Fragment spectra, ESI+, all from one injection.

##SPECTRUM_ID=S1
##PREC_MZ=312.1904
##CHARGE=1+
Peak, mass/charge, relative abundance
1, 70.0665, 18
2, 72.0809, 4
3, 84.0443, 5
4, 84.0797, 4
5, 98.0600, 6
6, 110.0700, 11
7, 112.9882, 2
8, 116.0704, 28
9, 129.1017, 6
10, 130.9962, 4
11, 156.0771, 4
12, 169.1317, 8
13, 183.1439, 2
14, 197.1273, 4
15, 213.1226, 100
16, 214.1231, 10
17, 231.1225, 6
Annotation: C15H25N3O4, [M+H]+: Val-pro-pro or an isomer (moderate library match). CC(C)C(N)C(=O)N1CCCC1C(=O)N1CCCC1C(=O)O. Class: Polypeptides. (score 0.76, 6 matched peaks). RT 0.5 min.
Peak assignments: m/z 213.1226 C10H17N2O3+ (loss of C5H9NO); m/z 197.1273 C10H17N2O2+; m/z 116.0704 C5H10NO2+; m/z 72.0809 C4H10N+

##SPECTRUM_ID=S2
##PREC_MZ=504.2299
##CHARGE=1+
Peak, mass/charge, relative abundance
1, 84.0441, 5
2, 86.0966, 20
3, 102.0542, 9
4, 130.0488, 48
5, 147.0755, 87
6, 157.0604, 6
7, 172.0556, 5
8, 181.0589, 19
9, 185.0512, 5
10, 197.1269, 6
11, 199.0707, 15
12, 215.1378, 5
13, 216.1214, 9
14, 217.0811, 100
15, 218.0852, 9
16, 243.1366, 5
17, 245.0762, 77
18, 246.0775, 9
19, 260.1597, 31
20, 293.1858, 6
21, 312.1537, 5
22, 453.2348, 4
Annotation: C20H34N5O10+; most likely C20H33N5O10 as [M+H]+. No structure assigned. Likely class: Polypeptides. (p = 0.93). RT 0.7 min.
Peak assignments: m/z 312.1537 C14H22N3O5+; m/z 293.1858 C16H25N2O3+; m/z 260.1597 C11H22N3O4+; m/z 245.0762 C9H13N2O6+; m/z 217.0811 C8H13N2O5+; m/z 199.0707 C8H11N2O4+; m/z 157.0604 C6H9N2O3+; m/z 102.0542 C4H8NO2+; m/z 86.0966 C5H12N+; m/z 84.0441 C4H6NO+

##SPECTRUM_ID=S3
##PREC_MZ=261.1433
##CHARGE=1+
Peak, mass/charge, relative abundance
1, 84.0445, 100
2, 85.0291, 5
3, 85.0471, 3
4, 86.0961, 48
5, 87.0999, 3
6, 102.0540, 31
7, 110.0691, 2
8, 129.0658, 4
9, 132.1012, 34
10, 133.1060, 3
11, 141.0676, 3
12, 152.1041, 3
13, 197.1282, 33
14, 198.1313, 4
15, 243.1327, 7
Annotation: C11H21N2O5+; most likely C11H20N2O5 as [M+H]+. No structure assigned. Likely class: Carboxylic acids and derivatives. (p = 1.00). RT 0.7 min.
Possible structures for C11H20N2O5 [M+H]+ (probability): Glu-Leu, CC(C)CC(NC(=O)C(N)CCC(=O)O)C(=O)O: 50%; glutamylisoleucine, CCC(C)C(NC(=O)C(N)CCC(=O)O)C(=O)O: 4%; not listed: 46%
Peak assignments: m/z 243.1327 C11H19N2O4+ (loss of H2O); m/z 197.1282 C10H17N2O2+ (loss of CH2O2 + H2O); m/z 132.1012 C6H14NO2+; m/z 102.0540 C4H8NO2+; m/z 86.0961 C5H12N+; m/z 85.0291 C4H5O2+; m/z 84.0445 C4H6NO+

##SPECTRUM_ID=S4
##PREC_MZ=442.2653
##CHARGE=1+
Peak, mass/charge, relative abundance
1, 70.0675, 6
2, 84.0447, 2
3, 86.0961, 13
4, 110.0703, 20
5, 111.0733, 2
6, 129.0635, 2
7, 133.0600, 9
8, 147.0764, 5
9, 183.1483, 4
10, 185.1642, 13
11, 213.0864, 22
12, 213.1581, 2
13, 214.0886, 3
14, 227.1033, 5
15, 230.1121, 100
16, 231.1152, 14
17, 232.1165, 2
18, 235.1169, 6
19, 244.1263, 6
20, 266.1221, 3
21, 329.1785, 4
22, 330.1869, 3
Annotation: C20H36N5O6+; most likely C20H35N5O6 as [M+H]+. No structure assigned. (p = 0.96). RT 1.0 min.
Possible structures for C20H35N5O6 [M+H]+ (probability): CCC(C)C(N)C(=O)NC(C(=O)N1CCCC1C(=O)NC(CC(N)=O)C(=O)O)C(C)C (in silico): 10%; CC(C)CC(N)C(=O)NC(C(=O)N1CCCC1C(=O)NC(CC(N)=O)C(=O)O)C(C)C (in silico): 7%; not listed: 83%
Peak assignments: m/z 244.1263 C5H18N5O6+; m/z 235.1169 C10H19O6+; m/z 230.1121 C9H16N3O4+; m/z 227.1033 C10H15N2O4+; m/z 213.0864 C9H13N2O4+; m/z 185.1642 C10H21N2O+; m/z 183.1483 C10H19N2O+; m/z 147.0764 C5H11N2O3+; m/z 133.0600 C4H9N2O3+; m/z 110.0703 C5H8N3+; m/z 86.0961 C5H12N+

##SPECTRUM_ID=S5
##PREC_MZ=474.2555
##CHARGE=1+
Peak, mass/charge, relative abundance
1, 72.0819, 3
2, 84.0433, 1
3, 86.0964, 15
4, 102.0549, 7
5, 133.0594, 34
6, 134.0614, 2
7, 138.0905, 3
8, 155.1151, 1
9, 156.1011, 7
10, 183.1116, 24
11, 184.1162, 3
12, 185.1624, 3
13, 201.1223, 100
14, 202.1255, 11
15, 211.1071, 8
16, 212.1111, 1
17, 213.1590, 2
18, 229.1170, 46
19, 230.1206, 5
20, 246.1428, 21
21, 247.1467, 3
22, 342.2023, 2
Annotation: Composition C20H36N5O8+; not identified further. (p = 1.00). RT 1.1 min.
Peak assignments: m/z 211.1071 C10H15N2O3+; m/z 156.1011 C8H14NO2+; m/z 102.0549 C4H8NO2+; m/z 86.0964 C5H12N+

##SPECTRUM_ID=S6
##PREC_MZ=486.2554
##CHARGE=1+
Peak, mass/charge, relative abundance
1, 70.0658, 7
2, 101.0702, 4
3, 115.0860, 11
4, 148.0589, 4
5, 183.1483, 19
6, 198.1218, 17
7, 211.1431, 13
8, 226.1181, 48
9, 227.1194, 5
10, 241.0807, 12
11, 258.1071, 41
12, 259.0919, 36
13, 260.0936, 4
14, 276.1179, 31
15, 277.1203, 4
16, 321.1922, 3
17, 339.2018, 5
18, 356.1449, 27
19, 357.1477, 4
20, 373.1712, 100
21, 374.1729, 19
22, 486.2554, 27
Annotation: C21H36N5O8+; most likely C21H35N5O8 as [M+H]+. No structure assigned. Likely class: Polypeptides. (p = 1.00). RT 1.2 min.
Possible structures for C21H35N5O8 [M+H]+ (probability): CCC(C)C(N)C(=O)N1CCCC1C(=O)NC(CCC(N)=O)C(=O)NC(CCC(=O)O)C(=O)O (in silico): 11%; CC(C)CC(N)C(=O)N1CCCC1C(=O)NC(CCC(N)=O)C(=O)NC(CCC(=O)O)C(=O)O (in silico): 6%; not listed: 83%
Peak assignments: m/z 486.2554 C21H36N5O8+ precursor; m/z 373.1712 C15H25N4O7+; m/z 356.1449 C15H22N3O7+; m/z 276.1179 C10H18N3O6+; m/z 259.0919 C10H15N2O6+; m/z 258.1071 C10H16N3O5+; m/z 226.1181 C10H16N3O3+; m/z 183.1483 C10H19N2O+; m/z 115.0860 C5H11N2O+; m/z 70.0658 C4H8N+

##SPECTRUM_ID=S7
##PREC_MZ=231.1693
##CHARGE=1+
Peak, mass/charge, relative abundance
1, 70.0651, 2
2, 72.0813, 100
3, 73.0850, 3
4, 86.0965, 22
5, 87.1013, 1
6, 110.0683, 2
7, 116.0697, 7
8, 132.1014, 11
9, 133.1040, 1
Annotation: Composition C11H23N2O3+; not identified further. Likely class: Carboxylic acids and derivatives. (p = 1.00). RT 1.3 min.
Peak assignments: m/z 132.1014 C6H14NO2+ (loss of C5H9NO); m/z 116.0697 C5H10NO2+; m/z 86.0965 C5H12N+; m/z 72.0813 C4H10N+

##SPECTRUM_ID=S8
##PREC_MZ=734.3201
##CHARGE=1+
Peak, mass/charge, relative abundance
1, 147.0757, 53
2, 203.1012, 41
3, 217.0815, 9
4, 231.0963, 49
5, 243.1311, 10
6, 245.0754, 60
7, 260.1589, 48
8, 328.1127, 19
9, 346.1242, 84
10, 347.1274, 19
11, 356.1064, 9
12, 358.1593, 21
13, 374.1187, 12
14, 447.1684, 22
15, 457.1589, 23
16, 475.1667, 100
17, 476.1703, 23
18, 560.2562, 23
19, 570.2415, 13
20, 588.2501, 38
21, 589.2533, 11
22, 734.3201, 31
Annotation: C29H48N7O15+; most likely C29H47N7O15 as [M+H]+. No structure assigned. (p = 0.95). RT 1.4 min.
Peak assignments: m/z 734.3201 C29H48N7O15+ precursor; m/z 457.1589 C18H25N4O10+; m/z 243.1311 C6H19N4O6+; m/z 217.0815 C8H13N2O5+; m/z 147.0757 C5H11N2O3+

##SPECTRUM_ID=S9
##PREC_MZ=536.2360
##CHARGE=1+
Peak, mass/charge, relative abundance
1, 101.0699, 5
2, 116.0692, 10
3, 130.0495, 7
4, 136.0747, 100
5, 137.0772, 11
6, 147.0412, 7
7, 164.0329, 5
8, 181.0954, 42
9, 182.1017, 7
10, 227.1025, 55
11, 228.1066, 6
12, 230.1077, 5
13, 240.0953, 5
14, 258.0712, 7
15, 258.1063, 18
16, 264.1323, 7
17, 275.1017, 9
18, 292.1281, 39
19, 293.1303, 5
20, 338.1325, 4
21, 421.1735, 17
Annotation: C24H34N5O9+; most likely C24H33N5O9 as [M+H]+. No structure assigned. (p = 0.98). RT 1.5 min.
Possible structures for C24H33N5O9 [M+H]+ (probability): NC(=O)CCC(NC(=O)C(N)Cc1ccc(O)cc1)C(=O)NC(CCC(=O)O)C(=O)N1CCCC1C(=O)O (in silico): 23%; not listed: 77%
Peak assignments: m/z 421.1735 C19H25N4O7+; m/z 292.1281 C14H18N3O4+; m/z 275.1017 C14H15N2O4+; m/z 258.0712 C9H12N3O6+; m/z 227.1025 C10H15N2O4+; m/z 130.0495 C5H8NO3+

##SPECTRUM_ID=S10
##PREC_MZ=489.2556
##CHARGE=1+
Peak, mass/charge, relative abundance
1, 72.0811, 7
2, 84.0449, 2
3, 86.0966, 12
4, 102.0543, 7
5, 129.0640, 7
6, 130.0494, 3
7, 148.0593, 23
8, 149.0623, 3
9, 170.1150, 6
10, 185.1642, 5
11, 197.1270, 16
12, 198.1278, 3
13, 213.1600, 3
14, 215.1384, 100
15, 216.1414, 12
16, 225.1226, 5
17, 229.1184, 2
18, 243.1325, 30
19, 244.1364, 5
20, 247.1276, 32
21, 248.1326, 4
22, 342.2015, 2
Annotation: Composition C21H37N4O9+; not identified further. Likely class: Polypeptides. (p = 1.00). RT 1.7 min.
Peak assignments: m/z 247.1276 C10H19N2O5+; m/z 243.1325 C11H19N2O4+; m/z 225.1226 C11H17N2O3+; m/z 215.1384 C10H19N2O3+; m/z 185.1642 C10H21N2O+; m/z 102.0543 C4H8NO2+; m/z 86.0966 C5H12N+; m/z 72.0811 C4H10N+

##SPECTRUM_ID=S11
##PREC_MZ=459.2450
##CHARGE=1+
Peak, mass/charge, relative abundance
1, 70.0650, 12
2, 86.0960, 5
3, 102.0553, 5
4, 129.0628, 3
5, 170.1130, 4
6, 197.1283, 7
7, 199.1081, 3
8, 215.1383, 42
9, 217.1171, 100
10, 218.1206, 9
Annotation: Composition C20H35N4O8+; not identified further. Likely class: Polypeptides. (p = 0.93). RT 2.0 min.
Peak assignments: m/z 217.1171 C9H17N2O4+; m/z 215.1383 C10H19N2O3+; m/z 197.1283 C10H17N2O2+; m/z 102.0553 C4H8NO2+; m/z 86.0960 C5H12N+; m/z 70.0650 C4H8N+

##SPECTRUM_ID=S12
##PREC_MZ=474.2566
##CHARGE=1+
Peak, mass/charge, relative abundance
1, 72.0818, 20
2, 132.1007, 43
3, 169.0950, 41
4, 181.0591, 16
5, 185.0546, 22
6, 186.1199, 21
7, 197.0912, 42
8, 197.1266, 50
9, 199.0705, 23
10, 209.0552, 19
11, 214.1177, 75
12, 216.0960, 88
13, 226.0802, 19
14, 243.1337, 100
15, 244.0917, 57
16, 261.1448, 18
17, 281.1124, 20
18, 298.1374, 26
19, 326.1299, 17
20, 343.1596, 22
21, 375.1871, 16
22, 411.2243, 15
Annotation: C20H36N5O8+; most likely C20H35N5O8 as [M+H]+. No structure assigned. (p = 0.98). RT 2.5 min.
Possible structures for C20H35N5O8 [M+H]+ (probability): CC(C)CC(NC(=O)C(CCC(=O)O)NC(=O)C(CC(N)=O)NC(=O)C(N)C(C)C)C(=O)O (in silico): 11%; CCC(C)C(NC(=O)C(CCC(=O)O)NC(=O)C(CC(N)=O)NC(=O)C(N)C(C)C)C(=O)O (in silico): 4%; not listed: 85%
Peak assignments: m/z 411.2243 C19H31N4O6+ (loss of CH5NO2); m/z 375.1871 C15H27N4O7+ (loss of C5H9NO); m/z 343.1596 C14H23N4O6+; m/z 326.1299 C9H20N5O8+; m/z 281.1124 C13H17N2O5+; m/z 261.1448 C11H21N2O5+; m/z 244.0917 C9H14N3O5+; m/z 243.1337 C11H19N2O4+; m/z 214.1177 C9H16N3O3+; m/z 209.0552 C9H9N2O4+; m/z 199.0705 C8H11N2O4+; m/z 197.1266 C8H15N5O+•; m/z 197.0912 C9H13N2O3+; m/z 169.0950 C6H11N5O+•

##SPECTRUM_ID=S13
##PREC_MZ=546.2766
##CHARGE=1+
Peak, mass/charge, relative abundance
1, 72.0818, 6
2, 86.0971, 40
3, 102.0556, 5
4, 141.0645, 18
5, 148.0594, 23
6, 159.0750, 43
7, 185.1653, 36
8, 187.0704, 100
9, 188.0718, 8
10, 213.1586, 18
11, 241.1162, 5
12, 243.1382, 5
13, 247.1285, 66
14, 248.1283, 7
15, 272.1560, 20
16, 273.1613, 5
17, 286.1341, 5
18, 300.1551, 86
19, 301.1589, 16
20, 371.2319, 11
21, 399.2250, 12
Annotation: C23H40N5O10+; most likely C23H39N5O10 as [M+H]+. No structure assigned. (p = 0.99). RT 2.5 min.
Peak assignments: m/z 371.2319 C22H31N2O3+; m/z 300.1551 C13H22N3O5+; m/z 272.1560 C7H22N5O6+; m/z 248.1283 C14H18NO3+; m/z 247.1285 C10H19N2O5+; m/z 243.1382 C16H19O2+; m/z 187.0704 C7H11N2O4+; m/z 185.1653 C10H21N2O+; m/z 102.0556 C4H8NO2+; m/z 86.0971 C5H12N+; m/z 72.0818 C4H10N+

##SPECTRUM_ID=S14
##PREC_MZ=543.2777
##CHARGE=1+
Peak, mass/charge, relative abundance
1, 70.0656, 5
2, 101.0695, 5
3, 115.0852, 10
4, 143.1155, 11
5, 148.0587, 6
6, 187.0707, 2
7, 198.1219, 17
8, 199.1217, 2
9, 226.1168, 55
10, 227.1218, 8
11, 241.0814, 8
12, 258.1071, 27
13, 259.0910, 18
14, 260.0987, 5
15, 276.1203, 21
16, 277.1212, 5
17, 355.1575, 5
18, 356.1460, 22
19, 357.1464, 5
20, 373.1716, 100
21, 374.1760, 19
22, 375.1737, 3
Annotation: C23H39N6O9+; most likely C23H38N6O9 as [M+H]+. No structure assigned. (p = 0.99). RT 2.6 min.
Possible structures for C23H38N6O9 [M+H]+ (probability): CCC(C)C(NC(=O)CN)C(=O)N1CCCC1C(=O)NC(CCC(N)=O)C(=O)NC(CCC(=O)O)C(=O)O (in silico): 12%; CC(C)CC(NC(=O)CN)C(=O)N1CCCC1C(=O)NC(CCC(N)=O)C(=O)NC(CCC(=O)O)C(=O)O (in silico): 9%; not listed: 79%
Peak assignments: m/z 373.1716 C15H25N4O7+; m/z 356.1460 C15H22N3O7+; m/z 355.1575 C10H23N6O8+; m/z 241.0814 C10H13N2O5+; m/z 198.1219 C7H14N6O+•; m/z 70.0656 C4H8N+

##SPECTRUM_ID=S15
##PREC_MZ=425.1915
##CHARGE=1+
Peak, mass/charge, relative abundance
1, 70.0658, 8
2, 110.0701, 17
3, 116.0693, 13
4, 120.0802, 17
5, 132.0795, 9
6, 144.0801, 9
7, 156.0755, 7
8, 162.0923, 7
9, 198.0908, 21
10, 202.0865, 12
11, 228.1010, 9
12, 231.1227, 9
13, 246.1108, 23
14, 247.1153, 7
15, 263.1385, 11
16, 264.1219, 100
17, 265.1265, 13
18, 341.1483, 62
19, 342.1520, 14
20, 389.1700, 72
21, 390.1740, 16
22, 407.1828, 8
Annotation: C20H29N2O8+; most likely C20H28N2O8 as [M+H]+. No structure assigned. Likely class: Carboxylic acids and derivatives. (p = 0.92). RT 3.1 min.
Possible structures for C20H28N2O8 [M+H]+ (probability): O=C(CNC(Cc1ccccc1)C(=O)N1CCCC1C(=O)O)C(O)C(O)C(O)CO (in silico): 13%; O=C(O)C1CCCN1C(=O)C(Cc1ccccc1)NCC1(O)OC(CO)C(O)C1O (in silico): 4%; not listed: 83%
Peak assignments: m/z 407.1828 C20H27N2O7+ (loss of H2O); m/z 389.1700 C20H25N2O6+ (loss of 2 H2O); m/z 341.1483 C19H21N2O4+ (loss of CH8O4); m/z 264.1219 C14H18NO4+; m/z 263.1385 C14H19N2O3+; m/z 231.1227 C11H19O5+; m/z 228.1010 C14H14NO2+; m/z 202.0865 C12H12NO2+; m/z 198.0908 C13H12NO+; m/z 162.0923 C10H12NO+; m/z 144.0801 C10H10N+; m/z 120.0802 C8H10N+; m/z 70.0658 C4H8N+

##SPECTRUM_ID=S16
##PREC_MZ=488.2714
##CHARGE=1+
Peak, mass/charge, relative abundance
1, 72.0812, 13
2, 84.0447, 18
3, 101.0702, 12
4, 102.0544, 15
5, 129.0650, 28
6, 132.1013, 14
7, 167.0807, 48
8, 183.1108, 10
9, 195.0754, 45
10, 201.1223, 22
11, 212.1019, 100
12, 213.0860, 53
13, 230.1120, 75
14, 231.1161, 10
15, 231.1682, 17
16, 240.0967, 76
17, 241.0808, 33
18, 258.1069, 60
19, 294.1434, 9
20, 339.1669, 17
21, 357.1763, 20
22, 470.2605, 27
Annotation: C21H38N5O8+; most likely C21H37N5O8 as [M+H]+. No structure assigned. (p = 0.98). RT 3.1 min.
Possible structures for C21H37N5O8 [M+H]+ (probability): CC(C)CC(NC(=O)C(NC(=O)C(CCC(=O)O)NC(=O)C(N)CCC(N)=O)C(C)C)C(=O)O (in silico): 8%; CCC(C)C(NC(=O)C(NC(=O)C(CCC(=O)O)NC(=O)C(N)CCC(N)=O)C(C)C)C(=O)O (in silico): 5%; not listed: 87%
Peak assignments: m/z 470.2605 C21H36N5O7+ (loss of H2O); m/z 357.1763 C15H25N4O6+; m/z 339.1669 C15H23N4O5+; m/z 294.1434 C14H20N3O4+; m/z 258.1069 C10H16N3O5+; m/z 241.0808 C10H13N2O5+; m/z 240.0967 C10H14N3O4+; m/z 230.1120 C9H16N3O4+; m/z 213.0860 C9H13N2O4+; m/z 212.1019 C9H14N3O3+; m/z 167.0807 C8H11N2O2+; m/z 132.1013 C6H14NO2+; m/z 129.0650 C5H9N2O2+; m/z 102.0544 C4H8NO2+; m/z 101.0702 C4H9N2O+; m/z 84.0447 C4H6NO+; m/z 72.0812 C4H10N+

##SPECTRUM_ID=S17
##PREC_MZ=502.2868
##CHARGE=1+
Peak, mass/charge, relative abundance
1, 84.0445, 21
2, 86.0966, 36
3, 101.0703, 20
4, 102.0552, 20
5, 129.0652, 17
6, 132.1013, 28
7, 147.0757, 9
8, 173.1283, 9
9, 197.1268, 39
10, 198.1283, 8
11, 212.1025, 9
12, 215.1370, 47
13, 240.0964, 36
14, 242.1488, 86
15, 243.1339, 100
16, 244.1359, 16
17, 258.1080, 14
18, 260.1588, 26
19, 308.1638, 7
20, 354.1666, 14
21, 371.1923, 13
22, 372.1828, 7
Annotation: Composition C22H40N5O8+; not identified further. (p = 0.96). RT 3.3 min.
Peak assignments: m/z 371.1923 C16H27N4O6+; m/z 354.1666 C16H24N3O6+; m/z 308.1638 C20H22NO2+; m/z 260.1588 C11H22N3O4+; m/z 258.1080 C10H16N3O5+; m/z 243.1339 C11H19N2O4+; m/z 242.1488 C11H20N3O3+; m/z 240.0964 C10H14N3O4+; m/z 212.1025 C9H14N3O3+; m/z 197.1268 C8H15N5O+•; m/z 173.1283 C8H17N2O2+; m/z 147.0757 C5H11N2O3+; m/z 132.1013 C6H14NO2+; m/z 129.0652 C5H9N2O2+; m/z 102.0552 C4H8NO2+; m/z 101.0703 C4H9N2O+; m/z 86.0966 C5H12N+; m/z 84.0445 C4H6NO+

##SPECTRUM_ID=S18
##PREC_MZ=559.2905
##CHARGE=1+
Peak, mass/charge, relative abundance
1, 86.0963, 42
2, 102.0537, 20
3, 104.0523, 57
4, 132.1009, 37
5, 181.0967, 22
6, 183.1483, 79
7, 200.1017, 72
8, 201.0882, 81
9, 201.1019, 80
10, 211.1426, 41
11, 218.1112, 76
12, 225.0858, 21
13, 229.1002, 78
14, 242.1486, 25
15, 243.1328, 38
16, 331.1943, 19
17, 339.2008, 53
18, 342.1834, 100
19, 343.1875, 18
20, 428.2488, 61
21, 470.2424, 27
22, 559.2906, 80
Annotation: C24H43N6O7S+; most likely C24H42N6O7S as [M+H]+. No structure assigned. Likely class: Polypeptides. (p = 0.96). RT 3.4 min.
Possible structures for C24H42N6O7S [M+H]+ (probability): CCC(C)C(NC(=O)C1CCCN1C(=O)C(N)CCSC)C(=O)NC(CCC(N)=O)C(=O)NC(C)C(=O)O: 29%; CSCCC(N)C(=O)N1CCCC1C(=O)NC(CC(C)C)C(=O)NC(CCC(N)=O)C(=O)NC(C)C(=O)O (in silico): 5%; not listed: 66%
Peak assignments: m/z 559.2906 C24H43N6O7S+ precursor; m/z 470.2424 C21H36N5O5S+ (loss of C3H7NO2); m/z 342.1834 C16H28N3O3S+; m/z 211.1426 C9H17N5O+•; m/z 201.1019 C12H13N2O+; m/z 183.1483 C10H19N2O+; m/z 181.0967 C9H13N2O2+; m/z 104.0523 C4H10NS+; m/z 86.0963 C5H12N+

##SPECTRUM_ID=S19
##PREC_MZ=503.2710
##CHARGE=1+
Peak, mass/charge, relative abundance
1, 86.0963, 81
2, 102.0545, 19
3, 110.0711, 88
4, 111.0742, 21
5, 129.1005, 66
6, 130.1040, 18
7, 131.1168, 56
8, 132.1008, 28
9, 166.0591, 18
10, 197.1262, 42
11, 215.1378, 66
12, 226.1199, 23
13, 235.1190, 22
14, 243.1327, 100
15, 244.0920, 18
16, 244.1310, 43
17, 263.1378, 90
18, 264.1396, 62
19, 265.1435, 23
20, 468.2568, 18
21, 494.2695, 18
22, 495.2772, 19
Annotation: C22H39N4O9+; most likely C22H38N4O9 as [M+H]+. No structure assigned. (p = 0.94). RT 3.5 min.
Possible structures for C22H38N4O9 [M+H]+ (probability): CC(C)CC(N)C(=O)NC(CCC(=O)O)C(=O)NC(CCC(=O)O)C(=O)NC(CC(C)C)C(=O)O: 20%; CCC(C)C(NC(=O)C(CCC(=O)O)NC(=O)C(CCC(=O)O)NC(=O)C(N)CC(C)C)C(=O)O (in silico): 3%; not listed: 77%
Peak assignments: m/z 468.2568 C22H36N4O7+•; m/z 264.1396 C18H18NO+; m/z 263.1378 C14H19N2O3+; m/z 244.0920 C9H14N3O5+; m/z 243.1327 C11H19N2O4+; m/z 215.1378 C10H19N2O3+; m/z 110.0711 C5H8N3+; m/z 102.0545 C4H8NO2+; m/z 86.0963 C5H12N+

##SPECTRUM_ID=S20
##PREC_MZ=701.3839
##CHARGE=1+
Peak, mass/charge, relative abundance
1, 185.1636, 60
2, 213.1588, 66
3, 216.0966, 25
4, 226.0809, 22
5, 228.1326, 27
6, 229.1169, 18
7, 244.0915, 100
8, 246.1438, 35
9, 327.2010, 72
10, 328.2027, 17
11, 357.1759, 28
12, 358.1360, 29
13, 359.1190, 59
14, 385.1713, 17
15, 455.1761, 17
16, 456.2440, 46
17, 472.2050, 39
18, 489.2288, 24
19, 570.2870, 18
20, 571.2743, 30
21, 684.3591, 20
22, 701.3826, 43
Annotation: C30H53N8O11+; most likely C30H52N8O11 as [M+H]+. No structure assigned. Likely class: Carboxylic acids and derivatives. (p = 0.98). RT 3.5 min.
Peak assignments: m/z 701.3826 C30H53N8O11+ precursor; m/z 684.3591 C30H50N7O11+ (loss of NH3); m/z 570.2870 C24H40N7O9+; m/z 472.2050 C19H30N5O9+; m/z 246.1438 C10H20N3O4+; m/z 228.1326 C8H16N6O2+•; m/z 213.1588 C11H21N2O2+

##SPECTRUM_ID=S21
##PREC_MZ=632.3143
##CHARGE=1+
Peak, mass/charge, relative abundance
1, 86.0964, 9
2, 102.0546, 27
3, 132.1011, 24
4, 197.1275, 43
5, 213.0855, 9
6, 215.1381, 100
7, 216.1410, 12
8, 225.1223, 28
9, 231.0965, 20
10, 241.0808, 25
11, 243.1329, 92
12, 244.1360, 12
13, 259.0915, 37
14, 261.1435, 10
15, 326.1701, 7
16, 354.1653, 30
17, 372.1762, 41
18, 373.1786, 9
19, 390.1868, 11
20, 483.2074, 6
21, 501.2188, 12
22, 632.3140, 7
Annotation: C27H46N5O12+; most likely C27H45N5O12 as [M+H]+. No structure assigned. Likely class: Carboxylic acids and derivatives. (p = 0.99). RT 3.6 min.
Peak assignments: m/z 632.3140 C27H46N5O12+ precursor; m/z 501.2188 C21H33N4O10+; m/z 483.2074 C21H31N4O9+; m/z 390.1868 C16H28N3O8+; m/z 372.1762 C16H26N3O7+; m/z 354.1653 C16H24N3O6+; m/z 326.1701 C15H24N3O5+; m/z 261.1435 C11H21N2O5+; m/z 259.0915 C10H15N2O6+; m/z 243.1329 C11H19N2O4+; m/z 241.0808 C10H13N2O5+; m/z 231.0965 C9H15N2O5+; m/z 215.1381 C10H19N2O3+; m/z 197.1275 C10H17N2O2+; m/z 132.1011 C6H14NO2+; m/z 102.0546 C4H8NO2+; m/z 86.0964 C5H12N+

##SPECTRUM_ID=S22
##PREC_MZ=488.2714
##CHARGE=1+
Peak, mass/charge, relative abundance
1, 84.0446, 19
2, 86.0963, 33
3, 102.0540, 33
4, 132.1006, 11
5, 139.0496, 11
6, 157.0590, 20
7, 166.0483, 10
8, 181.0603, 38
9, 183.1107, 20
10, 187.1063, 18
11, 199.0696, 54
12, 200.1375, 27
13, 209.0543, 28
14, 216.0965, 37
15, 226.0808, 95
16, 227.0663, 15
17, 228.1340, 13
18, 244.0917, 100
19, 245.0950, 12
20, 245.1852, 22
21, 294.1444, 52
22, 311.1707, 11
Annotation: C21H38N5O8+; most likely C21H37N5O8 as [M+H]+. No structure assigned. Likely class: Polypeptides. (p = 0.99). RT 3.6 min.
Possible structures for C21H37N5O8 [M+H]+ (probability): CC(C)CC(NC(=O)C(CC(C)C)NC(=O)C(CC(N)=O)NC(=O)C(N)CCC(=O)O)C(=O)O (in silico): 6%; CCC(C)C(NC(=O)C(CC(N)=O)NC(=O)C(N)CCC(=O)O)C(=O)NC(CC(C)C)C(=O)O (in silico): 5%; CCC(C)C(NC(=O)C(CC(C)C)NC(=O)C(CC(N)=O)NC(=O)C(N)CCC(=O)O)C(=O)O (in silico): 3%; not listed: 86%
Peak assignments: m/z 294.1444 C14H20N3O4+; m/z 245.1852 C12H25N2O3+; m/z 244.0917 C9H14N3O5+; m/z 228.1340 C10H18N3O3+; m/z 227.0663 C9H11N2O5+; m/z 226.0808 C9H12N3O4+; m/z 216.0965 C8H14N3O4+; m/z 183.1107 C7H13N5O+•; m/z 181.0603 C8H9N2O3+; m/z 166.0483 C6H6N4O2+•; m/z 139.0496 C6H7N2O2+; m/z 86.0963 C5H12N+; m/z 84.0446 C4H6NO+

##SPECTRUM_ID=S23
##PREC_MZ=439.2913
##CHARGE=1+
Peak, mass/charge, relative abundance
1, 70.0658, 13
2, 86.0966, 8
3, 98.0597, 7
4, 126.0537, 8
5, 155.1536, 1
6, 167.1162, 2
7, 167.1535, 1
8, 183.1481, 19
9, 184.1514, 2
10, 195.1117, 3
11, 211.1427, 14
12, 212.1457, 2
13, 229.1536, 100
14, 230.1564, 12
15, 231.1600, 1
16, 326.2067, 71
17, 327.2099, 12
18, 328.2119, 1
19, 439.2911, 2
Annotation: C22H39N4O5+; most likely C22H38N4O5 as [M+H]+. No structure assigned. Likely class: Polypeptides. (p = 1.00). RT 3.8 min.
Possible structures for C22H38N4O5 [M+H]+ (probability): CC(C)CC(N)C(=O)N1CCCC1C(=O)N1CCCC1C(=O)NC(CC(C)C)C(=O)O: 13%; CCC(C)C(N)C(=O)N1CCCC1C(=O)N1CCCC1C(=O)NC(CC(C)C)C(=O)O (in silico): 6%; CCC(C)C(N)C(=O)N1CCCC1C(=O)N1CCCC1C(=O)NC(C(=O)O)C(C)CC (in silico): 5%; CCC(C)C(NC(=O)C1CCCN1C(=O)C1CCCN1C(=O)C(N)CC(C)C)C(=O)O (in silico): 4%; not listed: 72%
Peak assignments: m/z 439.2911 C22H39N4O5+ precursor; m/z 326.2067 C16H28N3O4+; m/z 229.1536 C11H21N2O3+; m/z 183.1481 C10H19N2O+; m/z 98.0597 C5H8NO+; m/z 86.0966 C5H12N+; m/z 70.0658 C4H8N+

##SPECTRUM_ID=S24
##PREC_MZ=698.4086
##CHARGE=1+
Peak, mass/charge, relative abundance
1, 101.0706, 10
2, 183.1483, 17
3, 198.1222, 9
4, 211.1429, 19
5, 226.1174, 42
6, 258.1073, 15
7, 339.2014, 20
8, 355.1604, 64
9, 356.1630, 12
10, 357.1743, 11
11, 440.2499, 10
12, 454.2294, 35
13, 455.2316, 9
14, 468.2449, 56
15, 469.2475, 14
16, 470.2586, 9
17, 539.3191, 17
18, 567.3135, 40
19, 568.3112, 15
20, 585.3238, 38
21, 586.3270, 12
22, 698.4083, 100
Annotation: C32H56N7O10+; most likely C32H55N7O10 as [M+H]+. No structure assigned. Likely class: Carboxylic acids and derivatives. (p = 0.97). RT 3.9 min.
Peak assignments: m/z 698.4083 C32H56N7O10+ precursor; m/z 585.3238 C26H45N6O9+; m/z 468.2449 C21H34N5O7+; m/z 454.2294 C20H32N5O7+; m/z 198.1222 C7H14N6O+•; m/z 183.1483 C10H19N2O+; m/z 101.0706 C4H9N2O+

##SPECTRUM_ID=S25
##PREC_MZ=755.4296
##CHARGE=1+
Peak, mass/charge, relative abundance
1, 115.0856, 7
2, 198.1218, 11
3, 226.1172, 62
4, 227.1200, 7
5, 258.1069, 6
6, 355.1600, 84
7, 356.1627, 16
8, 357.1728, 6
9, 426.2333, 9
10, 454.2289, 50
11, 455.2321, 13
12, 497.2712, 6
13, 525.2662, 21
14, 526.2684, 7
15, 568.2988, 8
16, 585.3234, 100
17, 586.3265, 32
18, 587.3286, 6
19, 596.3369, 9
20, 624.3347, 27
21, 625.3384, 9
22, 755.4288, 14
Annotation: C34H59N8O11+; most likely C34H58N8O11 as [M+H]+. No structure assigned. (p = 0.91). RT 4.0 min.
Peak assignments: m/z 755.4288 C34H59N8O11+ precursor; m/z 198.1218 C7H14N6O+•

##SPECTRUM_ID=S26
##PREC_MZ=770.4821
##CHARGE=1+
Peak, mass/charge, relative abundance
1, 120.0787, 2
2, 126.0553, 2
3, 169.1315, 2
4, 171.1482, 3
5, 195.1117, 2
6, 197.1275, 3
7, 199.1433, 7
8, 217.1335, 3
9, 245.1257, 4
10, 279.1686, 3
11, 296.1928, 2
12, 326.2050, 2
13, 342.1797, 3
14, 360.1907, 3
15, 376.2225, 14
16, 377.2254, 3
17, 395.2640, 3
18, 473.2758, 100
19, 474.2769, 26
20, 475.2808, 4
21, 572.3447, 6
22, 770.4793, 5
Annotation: C40H64N7O8+; most likely C40H63N7O8 as [M+H]+. No structure assigned. Likely class: Polypeptides. (p = 0.96). RT 4.8 min.
Possible structures for C40H63N7O8 [M+H]+ (probability): CC(C)CC(NC(=O)C(Cc1ccccc1)NC(=O)C1CCCN1C(=O)C1CCCN1C(=O)C(NC(=O)C(NC(=O)C(N)C(C)C)C(C)C)C(C)C)C(=O)O (in silico): 15%; not listed: 85%
Peak assignments: m/z 770.4793 C40H64N7O8+ precursor; m/z 572.3447 C30H46N5O6+; m/z 473.2758 C25H37N4O5+; m/z 199.1433 C10H19N2O2+

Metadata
Source given for the study: food metagenome
Instrument: maXis
Run details: setting: solid material, frozen; extract: ethanol-water (19:1); method: C18 reverse phase UHPLC, ESI positive, Bruker maXis impact HD; material: Cheese_cow_semi_hard_or_soft
Project: GFOP - Food - Beverage - Data set 1
Keywords: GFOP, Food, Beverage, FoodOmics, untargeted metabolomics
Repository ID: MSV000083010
